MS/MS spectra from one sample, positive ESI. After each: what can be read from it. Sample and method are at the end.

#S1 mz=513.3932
123.081 [100%]
107.086 [30%] = C8H11+
127.076 [29%] = C7H11O2+
135.117 [26%] = C10H15+
95.086 [25%] = C7H11+
121.101 [23%]
109.101 [22%] = C8H13+
105.070 [22%] = C8H9+
305.172 [21%]
133.101 [21%]
413.266 [19%]
119.086 [18%] = C9H11+
219.138 [18%] = C14H19O2+
93.070 [18%] = C7H9+
81.070 [17%] = C6H9+
483.307 [17%]
173.132 [17%] = C13H17+
147.117 [17%]
Call: The ion is C33H53O4+. Confidence 0.97. It comes off at 655 s.

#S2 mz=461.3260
123.081 [100%]
127.076 [14%] = C7H11O2+
107.086 [14%] = C8H11+
135.117 [13%] = C10H15+
187.148 [12%] = C14H19+
291.195 [12%] = C18H27O3+
95.086 [11%] = C7H11+
93.070 [11%] = C7H9+
121.101 [10%]
145.101 [9%]
219.138 [8%] = C14H19O2+
105.070 [8%] = C8H9+
163.112 [8%] = C11H15O+
133.101 [7%]
159.117 [6%] = C12H15+
109.102 [6%] = C8H13+
119.086 [6%] = C9H11+
147.117 [6%]
Call: The ion is C28H45O5+. Confidence 1.00. It comes off at 659 s.

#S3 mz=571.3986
123.081 [100%]
219.138 [35%] = C14H19O2+
127.075 [32%] = C7H11O2+
139.075 [32%] = C8H11O2+
135.117 [29%] = C10H15+
107.086 [26%] = C8H11+
109.102 [25%] = C8H13+
95.086 [24%] = C7H11+
121.101 [23%]
109.065 [19%] = C7H9O+
93.070 [19%] = C7H9+
291.195 [18%] = C18H27O3+
81.070 [18%] = C6H9+
105.070 [18%] = C8H9+
133.101 [16%]
163.112 [16%] = C11H15O+
119.086 [15%] = C9H11+
145.101 [15%]
Call: Precursor ion composition C35H55O6+; no structure assigned. It comes off at 639 s.

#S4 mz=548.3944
123.081 [100%]
291.195 [35%] = C18H27O3+
127.076 [19%] = C7H11O2+
219.138 [19%] = C14H19O2+
95.086 [18%] = C7H11+
513.358 [14%] = C32H49O5+ (H2O + NH3 lost)
207.138 [12%] = C13H19O2+
147.117 [12%]
163.112 [11%] = C11H15O+
121.101 [11%]
273.185 [11%] = C18H25O2+
275.201 [10%] = C18H27O2+
495.347 [10%] = C32H47O4+ (2 H2O + NH3 lost)
107.086 [10%] = C8H11+
119.086 [9%] = C9H11+
105.070 [9%] = C8H9+
265.179 [9%] = C16H25O3+
247.169 [8%] = C16H23O2+
Call: Ion C32H54NO6+, likely [M+NH4]+ of C32H50O6; structure open. Confidence 0.98. It comes off at 659 s.

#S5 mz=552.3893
222.112 [100%] = C12H16NO3+
516.368 [96%] = C31H50NO5+ (2 H2O lost)
94.066 [54%] = C6H8N+
82.066 [38%] = C5H8N+
498.358 [37%] = C31H48NO4+ (3 H2O lost)
294.279 [33%] = C19H36NO+
486.358 [33%] = C30H48NO4+ (CH6O3 lost)
204.102 [28%] = C12H14NO2+
123.044 [27%] = C7H7O2+
95.050 [22%] = C6H7O+
81.070 [22%] = C6H9+
277.253 [20%] = C19H33O+
95.086 [20%] = C7H11+
358.310 [16%] = C24H40NO+
93.070 [16%] = C7H9+
240.123 [15%] = C12H18NO4+
107.086 [15%] = C8H11+
79.055 [14%] = C6H7+
Call: Ion formula probably C31H54NO7+. Confidence 0.77. It comes off at 643 s.

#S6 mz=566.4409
123.081 [100%]
291.195 [31%] = C18H27O3+
107.086 [17%] = C8H11+
219.138 [16%] = C14H19O2+
135.117 [16%] = C10H15+
127.075 [15%] = C7H11O2+
143.107 [11%] = C8H15O2+
273.185 [11%] = C18H25O2+
95.086 [10%] = C7H11+
109.101 [10%] = C8H13+
121.101 [9%]
123.117 [8%] = C9H15+
81.070 [8%] = C6H9+
247.169 [7%] = C16H23O2+
189.164 [7%] = C14H21+
163.112 [6%] = C11H15O+
119.086 [6%] = C9H11+
149.132 [6%] = C11H17+
Call: Ion C33H60NO6+, likely [M+NH4]+ of C33H56O6; structure open. Confidence 0.85. It comes off at 654 s.

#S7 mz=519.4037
135.117 [100%] = C10H15+
173.132 [92%] = C13H17+
93.070 [89%] = C7H9+
107.086 [88%] = C8H11+
81.070 [77%] = C6H9+
95.086 [69%] = C7H11+
121.101 [52%]
145.101 [47%]
149.132 [46%] = C11H17+
465.373 [42%] = C32H49O2+ (3 H2O lost)
133.101 [38%]
105.070 [36%] = C8H9+
109.101 [34%] = C8H13+
159.117 [32%] = C12H15+
131.086 [32%]
147.117 [31%]
79.055 [31%] = C6H7+
119.086 [31%] = C9H11+
Call: Ion C32H55O5+, likely [M+H]+ of C32H54O5; structure open. Confidence 0.86. It comes off at 652 s.

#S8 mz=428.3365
347.258 [100%] = C22H35O3+ (C2H11NO2 lost)
379.284 [26%] = C23H39O4+ (CH7NO lost)
149.096 [12%] = C10H13O+
181.122 [10%] = C11H17O2+
121.101 [7%]
361.273 [6%] = C23H37O3+ (CH9NO2 lost)
163.112 [5%] = C11H15O+
153.127 [4%]
107.086 [3%]
95.086 [3%]
93.070 [3%]
Call: The ion is C24H46NO5+. Confidence 0.99. It comes off at 656 s.

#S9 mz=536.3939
206.118 [100%] = C12H16NO2+
470.363 [98%] = C30H48NO3+ (CH6O3 lost)
194.118 [71%] = C11H16NO2+
133.101 [40%]
482.363 [36%] = C31H48NO3+ (3 H2O lost)
500.373 [32%] = C31H50NO4+ (2 H2O lost)
91.055 [30%] = C7H7+
518.386 [27%] = C31H52NO5+ (H2O lost)
105.070 [25%] = C8H9+
123.081 [21%]
95.086 [21%] = C7H11+
81.071 [20%] = C6H9+
147.081 [20%] = C10H11O+
109.101 [19%] = C8H13+
107.086 [18%] = C8H11+
294.279 [17%] = C19H36NO+
93.070 [17%] = C7H9+
95.050 [16%] = C6H7O+
Call: Ion formula probably C31H54NO6+. Confidence 0.86. It comes off at 656 s.

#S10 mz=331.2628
331.263 [100%] = C22H35O2+ (precursor)
121.101 [85%]
95.086 [69%] = C7H11+
81.070 [56%] = C6H9+
135.117 [52%] = C10H15+
109.101 [47%] = C8H13+
93.070 [46%] = C7H9+
163.148 [43%] = C12H19+
107.086 [40%] = C8H11+
149.133 [33%] = C11H17+
177.164 [29%] = C13H21+
147.117 [29%]
133.101 [29%]
119.086 [27%] = C9H11+
295.242 [23%] = C22H31+ (2 H2O lost)
79.055 [22%] = C6H7+
175.148 [20%] = C13H19+
161.133 [19%] = C12H17+
Call: The ion is C22H35O2+. Class: Fatty Acyls. Confidence 1.00. It comes off at 640 s.

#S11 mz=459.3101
123.081 [100%]
127.076 [29%] = C7H11O2+
107.086 [25%] = C8H11+
95.086 [24%] = C7H11+
247.169 [23%] = C16H23O2+
137.096 [21%] = C9H13O+
163.112 [21%] = C11H15O+
121.101 [19%]
93.070 [19%] = C7H9+
145.101 [19%]
119.086 [19%] = C9H11+
109.102 [17%] = C8H13+
81.071 [17%] = C6H9+
149.096 [17%] = C10H13O+
203.143 [17%] = C14H19O+
105.070 [16%] = C8H9+
265.179 [15%] = C16H25O3+
147.117 [15%]
Call: The ion is C28H43O5+. Confidence 1.00. It comes off at 653 s.

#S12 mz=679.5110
227.175 [100%] = C12H23N2O2+
199.181 [61%] = C11H23N2O+
340.259 [58%] = C18H34N3O3+
86.097 [55%] = C5H12N+
453.343 [48%] = C24H45N4O4+
566.428 [21%] = C30H56N5O5+
295.238 [10%] = C17H31N2O2+
425.349 [9%] = C23H45N4O3+
538.438 [4%]
408.319 [3%]
267.244 [3%]
Call: The ion is C36H67N6O6+. Class: Carboxylic acids and derivatives. Confidence 0.99. It comes off at 657 s.

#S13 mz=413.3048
81.070 [100%] = C6H9+
413.306 [88%] = C27H41O3+ (precursor)
95.086 [77%] = C7H11+
109.101 [49%] = C8H13+
107.086 [49%] = C8H11+
93.070 [41%] = C7H9+
133.101 [36%]
147.117 [34%]
105.070 [33%] = C8H9+
121.101 [31%]
395.296 [29%] = C27H39O2+ (H2O lost)
119.086 [29%] = C9H11+
135.117 [27%] = C10H15+
145.101 [26%]
161.133 [25%] = C12H17+
149.133 [25%] = C11H17+
159.117 [24%] = C12H15+
189.164 [23%] = C14H21+
Call: Level 3: related to the [M+H]+ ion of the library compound, CC1(C(=O)O)CCC2(C)CCC3(C)C(=C2C1)CC(=O)C1C2(C)CCC(=O)C(C)(C)C2CCC13C, with -C3H4O (-56.0262 Da). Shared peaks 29, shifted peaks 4. So [M+H]+ of C27H40O3. The formula is firmer than the structure. It comes off at 643 s.

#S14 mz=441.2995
123.081 [100%]
95.086 [48%] = C7H11+
107.086 [46%] = C8H11+
145.101 [40%]
441.296 [40%] = C28H41O4+ (precursor)
109.102 [39%] = C8H13+
119.086 [37%] = C9H11+
133.101 [36%]
147.117 [34%]
81.071 [34%] = C6H9+
93.070 [32%] = C7H9+
423.282 [32%]
121.101 [32%]
105.070 [32%] = C8H9+
159.117 [31%] = C12H15+
109.065 [28%] = C7H9O+
185.133 [25%] = C14H17+
149.096 [24%] = C10H13O+
Call: The ion is C28H41O4+. Confidence 0.99. It comes off at 658 s.

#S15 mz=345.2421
345.242 [100%] = C22H33O3+ (precursor)
149.096 [81%] = C10H13O+
95.086 [61%] = C7H11+
90.055 [60%]
81.070 [46%] = C6H9+
93.070 [43%] = C7H9+
107.086 [42%] = C8H11+
121.101 [38%]
119.086 [38%] = C9H11+
109.101 [36%] = C8H13+
133.101 [34%]
327.271 [32%]
105.070 [32%] = C8H9+
76.040 [32%]
145.101 [32%]
147.117 [30%]
159.117 [30%] = C12H15+
123.081 [26%]
Call: The ion is C22H33O3+. Confidence 1.00. It comes off at 646 s.

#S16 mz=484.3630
154.086 [100%] = C8H12NO2+
448.342 [39%] = C27H46NO4+ (2 H2O lost)
142.086 [31%] = C7H12NO2+
418.332 [21%] = C26H44NO3+ (CH6O3 lost)
172.097 [15%] = C8H14NO3+
81.071 [14%] = C6H9+
94.066 [13%] = C6H8N+
430.332 [12%] = C27H44NO3+ (3 H2O lost)
466.353 [11%] = C27H48NO5+ (H2O lost)
95.086 [11%] = C7H11+
136.076 [10%] = C8H10NO+
402.337 [9%] = C26H44NO2+ (CH6O4 lost)
95.050 [7%] = C6H7O+
294.279 [7%] = C19H36NO+
109.102 [7%] = C8H13+
277.253 [7%] = C19H33O+
93.070 [6%] = C7H9+
107.086 [6%] = C8H11+
Call: Ion C27H50NO6+, likely [M+H]+ of C27H49NO6; structure open. Confidence 0.83. It comes off at 646 s.

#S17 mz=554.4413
81.070 [100%] = C6H9+
95.086 [99%] = C7H11+
121.101 [93%]
159.117 [93%] = C12H15+
469.368 [81%] = C31H49O3+ (CH11NO3 lost)
451.357 [77%] = C31H47O2+
93.070 [77%] = C7H9+
107.086 [66%] = C8H11+
135.117 [56%] = C10H15+
109.101 [52%] = C8H13+
133.101 [45%]
145.101 [45%]
147.117 [43%]
149.132 [42%] = C11H17+
119.086 [41%] = C9H11+
105.070 [41%] = C8H9+
173.132 [40%] = C13H17+
161.133 [40%] = C12H17+
Call: C32H60NO6+ fits the precursor and fragments; [M+NH4]+ of C32H56O6. Structure not assigned. It comes off at 640 s.

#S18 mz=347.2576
347.258 [100%] = C22H35O3+ (precursor)
149.096 [54%] = C10H13O+
163.112 [23%] = C11H15O+
95.086 [6%] = C7H11+
81.070 [5%] = C6H9+
329.248 [5%] = C22H33O2+ (H2O lost)
121.101 [5%]
107.086 [4%] = C8H11+
93.070 [4%] = C7H9+
151.112 [4%] = C10H15O+
109.101 [4%] = C8H13+
119.086 [3%] = C9H11+
133.101 [3%]
177.127 [3%] = C12H17O+
83.086 [3%] = C6H11+
135.080 [3%] = C9H11O+
105.070 [3%] = C8H9+
137.096 [2%] = C9H13O+
Call: The ion is C22H35O3+. Confidence 1.00. It comes off at 655 s.

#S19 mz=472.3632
454.353 [100%] = C26H48NO5+ (H2O lost)
81.070 [13%] = C6H9+
95.086 [13%] = C7H11+
178.107 [12%] = C7H16NO4+
95.050 [10%] = C6H7O+
109.101 [8%] = C8H13+
125.060 [7%] = C7H9O2+
107.086 [7%] = C8H11+
97.102 [6%] = C7H13+
160.097 [6%] = C7H14NO3+
79.055 [6%] = C6H7+
436.342 [6%] = C26H46NO4+ (2 H2O lost)
83.086 [6%] = C6H11+
93.070 [6%] = C7H9+
142.086 [5%] = C7H12NO2+
119.086 [5%] = C9H11+
81.034 [5%] = C5H5O+
83.050 [5%] = C5H7O+
Call: Ion C26H50NO6+, likely [M+H]+ of C26H49NO6; structure open. Confidence 0.85. It comes off at 643 s.

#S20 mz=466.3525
123.081 [100%]
175.148 [39%] = C13H19+
291.195 [35%] = C18H27O3+
135.117 [28%] = C10H15+
154.086 [22%] = C8H12NO2+
413.305 [22%] = C27H41O3+ (2 H2O + NH3 lost)
431.316 [22%] = C27H43O4+ (H2O + NH3 lost)
127.076 [20%] = C7H11O2+
127.112 [18%] = C8H15O+
219.138 [18%] = C14H19O2+
107.086 [15%] = C8H11+
105.070 [14%] = C8H9+
95.086 [14%] = C7H11+
121.101 [13%]
81.071 [13%] = C6H9+
273.185 [12%]
123.117 [12%] = C9H15+
119.086 [12%] = C9H11+
Call: Ion formula probably C27H48NO5+. Confidence 0.88. It comes off at 649 s.

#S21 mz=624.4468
123.081 [100%]
291.195 [32%] = C18H27O3+
135.117 [31%] = C10H15+
127.075 [20%] = C7H11O2+
107.086 [16%] = C8H11+
109.102 [15%] = C8H13+
219.138 [15%] = C14H19O2+
139.075 [14%] = C8H11O2+
95.086 [11%] = C7H11+
121.101 [11%]
247.169 [10%] = C16H23O2+
163.112 [10%] = C11H15O+
273.185 [9%] = C18H25O2+
93.070 [9%] = C7H9+
265.178 [9%]
109.065 [9%] = C7H9O+
119.086 [8%] = C9H11+
81.070 [8%] = C6H9+
Call: Ion C35H62NO8+, likely [M+NH4]+ of C35H58O8; structure open. Confidence 0.94. It comes off at 638 s.

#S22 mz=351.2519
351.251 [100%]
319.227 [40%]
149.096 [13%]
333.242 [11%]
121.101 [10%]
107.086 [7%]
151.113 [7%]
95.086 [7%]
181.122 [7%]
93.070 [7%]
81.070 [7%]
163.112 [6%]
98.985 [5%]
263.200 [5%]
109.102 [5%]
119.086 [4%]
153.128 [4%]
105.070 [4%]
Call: Unknown. It comes off at 648 s.

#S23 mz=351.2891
319.263 [100%] = C21H35O2+ (CH4O lost)
319.227 [57%]
149.096 [42%] = C10H13O+
121.101 [26%]
163.112 [25%] = C11H15O+
181.122 [23%] = C11H17O2+
95.086 [19%] = C7H11+
93.070 [18%] = C7H9+
81.071 [14%] = C6H9+
153.128 [14%] = C10H17O+
151.112 [14%] = C10H15O+
107.086 [13%] = C8H11+
109.102 [12%] = C8H13+
165.091 [8%] = C10H13O2+
105.070 [7%] = C8H9+
119.086 [7%] = C9H11+
351.290 [7%] = C22H39O3+ (precursor)
83.086 [7%] = C6H11+
Call: The ion is C22H39O3+. Confidence 0.99. It comes off at 658 s.

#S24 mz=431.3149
123.081 [100%]
135.117 [74%] = C10H15+
175.148 [68%] = C13H19+
107.086 [46%] = C8H11+
105.070 [44%] = C8H9+
95.086 [38%] = C7H11+
219.138 [37%] = C14H19O2+
127.076 [36%] = C7H11O2+
133.101 [34%]
119.086 [33%] = C9H11+
81.070 [29%] = C6H9+
93.070 [28%] = C7H9+
109.102 [26%] = C8H13+
121.101 [25%]
350.267 [23%]
163.112 [21%] = C11H15O+
109.065 [20%] = C7H9O+
145.101 [19%]
Call: The ion is C27H43O4+. Confidence 1.00. It comes off at 653 s.

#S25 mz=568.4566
135.117 [100%] = C10H15+
173.132 [88%] = C13H17+
93.070 [75%] = C7H9+
107.086 [72%] = C8H11+
81.070 [65%] = C6H9+
465.373 [62%] = C32H49O2+
483.383 [60%] = C32H51O3+ (CH11NO3 lost)
95.086 [50%] = C7H11+
149.132 [48%] = C11H17+
121.101 [45%]
145.101 [34%]
447.362 [32%]
109.101 [32%] = C8H13+
159.117 [31%] = C12H15+
133.101 [30%]
147.117 [28%]
131.086 [27%]
501.394 [26%] = C32H53O4+ (CH9NO2 lost)
Call: Ion C33H62NO6+, likely [M+NH4]+ of C33H58O6; structure open. Confidence 0.81. It comes off at 656 s.

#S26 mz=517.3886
123.081 [100%]
371.258 [24%] = C24H35O3+
127.075 [23%] = C7H11O2+
191.143 [22%] = C13H19O+
95.086 [20%] = C7H11+
113.096 [18%] = C7H13O+
151.112 [17%] = C10H15O+
175.112 [16%] = C12H15O+
499.379 [15%] = C32H51O4+ (H2O lost)
81.070 [15%] = C6H9+
229.159 [15%] = C16H21O+
107.086 [14%] = C8H11+
145.101 [12%]
119.086 [12%] = C9H11+
189.127 [12%] = C13H17O+
109.101 [12%] = C8H13+
133.101 [11%]
105.070 [11%] = C8H9+
Call: Ion formula probably C32H53O5+. Confidence 0.78. It comes off at 640 s.

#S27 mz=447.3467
123.081 [100%]
95.086 [57%] = C7H11+
99.081 [44%] = C6H11O+
125.096 [34%] = C8H13O+
219.138 [28%] = C14H19O2+
107.086 [25%] = C8H11+
113.096 [25%] = C7H13O+
127.076 [25%] = C7H11O2+
109.102 [23%] = C8H13+
81.071 [22%] = C6H9+
121.101 [22%]
105.070 [20%] = C8H9+
93.070 [19%] = C7H9+
123.117 [19%] = C9H15+
135.117 [18%] = C10H15+
133.101 [17%]
147.117 [16%]
119.086 [16%] = C9H11+
Call: The ion is C28H47O4+. Confidence 0.99. It comes off at 650 s.

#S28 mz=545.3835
123.081 [100%]
135.117 [37%] = C10H15+
219.138 [33%]
127.075 [30%] = C7H11O2+
107.086 [29%] = C8H11+
95.086 [27%] = C7H11+
109.101 [25%] = C8H13+
121.101 [20%]
93.070 [17%] = C7H9+
105.070 [17%] = C8H9+
81.071 [17%] = C6H9+
291.195 [17%]
133.101 [15%]
163.112 [14%] = C11H15O+
159.117 [14%] = C12H15+
147.117 [13%]
247.169 [13%]
173.132 [13%] = C13H17+
Call: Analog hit: alisol A 24-acetate | CC(=O)OC(C(O)CC(C)C1=C2CC(O)C3C4(C)CCC(=O)C(C)(C)C4CCC3(C)C2(C)CC1)C(C)(C)O | [M+H-H2O]+ | delta +30.0106 | +CH2O. 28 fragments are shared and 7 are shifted. That gives C33H53O6+. The link is tentative. It comes off at 650 s.

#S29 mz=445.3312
123.081 [100%]
95.086 [31%] = C7H11+
121.101 [31%]
127.075 [30%] = C7H11O2+
133.101 [29%]
111.081 [27%] = C7H11O+
107.086 [27%] = C8H11+
219.138 [27%] = C14H19O2+
105.070 [25%] = C8H9+
93.070 [23%] = C7H9+
81.070 [22%] = C6H9+
119.086 [22%] = C9H11+
147.117 [19%]
109.102 [18%] = C8H13+
189.164 [17%] = C14H21+
163.112 [15%] = C11H15O+
145.101 [15%]
109.065 [14%] = C7H9O+
Call: The ion is C28H45O4+. Confidence 0.95. It comes off at 644 s.

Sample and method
Source given for the study: environmental samples
Mass spectrometer: Q Exactive
This injection: setting: sea foam; extract: PPL solid-phase extraction; material: seawater dissolved organic matter
Data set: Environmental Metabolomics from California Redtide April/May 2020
